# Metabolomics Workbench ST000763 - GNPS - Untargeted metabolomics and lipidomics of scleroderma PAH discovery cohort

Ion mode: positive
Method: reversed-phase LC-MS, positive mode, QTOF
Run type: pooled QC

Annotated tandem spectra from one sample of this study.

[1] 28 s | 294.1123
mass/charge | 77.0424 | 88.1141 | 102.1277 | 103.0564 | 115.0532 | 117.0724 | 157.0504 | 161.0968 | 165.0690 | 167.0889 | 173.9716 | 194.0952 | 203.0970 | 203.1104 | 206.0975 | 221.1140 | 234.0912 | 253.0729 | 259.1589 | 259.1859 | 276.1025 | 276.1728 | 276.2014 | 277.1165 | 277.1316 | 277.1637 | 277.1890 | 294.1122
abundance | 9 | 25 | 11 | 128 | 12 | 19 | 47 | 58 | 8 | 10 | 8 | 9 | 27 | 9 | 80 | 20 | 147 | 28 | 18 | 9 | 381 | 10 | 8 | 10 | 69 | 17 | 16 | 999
assignment | - | - | - | - | - | - | - | - | - | - | - | - | - | - | C15H12N+ | - | C16H12NO+ (piece *Cc1nc(-c2ccccc2)c(-c2ccccc2)o1) | - | - | - | C18H14NO2+ | - | - | - | - | - | - | precursor
[M+H]+ of C18H15NO3: oxaprozin, O=C(O)CCc1nc(-c2ccccc2)c(-c2ccccc2)o1.
Structure candidates for C18H15NO3 [M+H]+, most likely first: oxaprozin, O=C(O)CCc1nc(-c2ccccc2)c(-c2ccccc2)o1 (0.97); other (0.03)

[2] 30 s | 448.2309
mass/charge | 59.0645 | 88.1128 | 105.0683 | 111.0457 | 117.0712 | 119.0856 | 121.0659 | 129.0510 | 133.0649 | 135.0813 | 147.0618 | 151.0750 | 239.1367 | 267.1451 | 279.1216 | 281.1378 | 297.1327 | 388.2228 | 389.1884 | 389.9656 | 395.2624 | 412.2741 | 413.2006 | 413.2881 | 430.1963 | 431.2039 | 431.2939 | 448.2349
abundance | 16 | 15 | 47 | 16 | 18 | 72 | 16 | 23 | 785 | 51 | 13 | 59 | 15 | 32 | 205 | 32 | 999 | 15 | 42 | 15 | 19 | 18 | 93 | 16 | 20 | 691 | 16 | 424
assignment | - | - | - | - | - | C9H11+ | - | - | C9H9O+ | C9H11O+ | - | C9H11O2+ | - | - | C15H19O5+ | - | C15H21O6+ | - | - | - | - | - | - | - | - | - | - | precursor
Likely formula C24H30O7 ([M+NH4]+, ion C24H34NO7+).

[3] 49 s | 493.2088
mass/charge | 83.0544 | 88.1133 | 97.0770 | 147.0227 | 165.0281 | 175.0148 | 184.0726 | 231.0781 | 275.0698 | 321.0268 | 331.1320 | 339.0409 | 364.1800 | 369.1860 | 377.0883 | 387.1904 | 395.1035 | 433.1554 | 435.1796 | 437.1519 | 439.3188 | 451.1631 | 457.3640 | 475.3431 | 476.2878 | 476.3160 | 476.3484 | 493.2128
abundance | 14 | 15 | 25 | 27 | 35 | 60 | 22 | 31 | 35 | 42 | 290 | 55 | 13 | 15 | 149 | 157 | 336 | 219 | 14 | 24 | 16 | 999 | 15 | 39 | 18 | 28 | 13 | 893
assignment | - | - | - | - | - | - | - | - | - | - | - | - | - | - | - | C17H23N8O3+ | C17H12FN8O3+ | - | - | - | - | C21H20FN8O3+ | - | - | - | - | - | precursor
Formula only (level 4): ion C24H26FN8O3+; adduct uncertain.
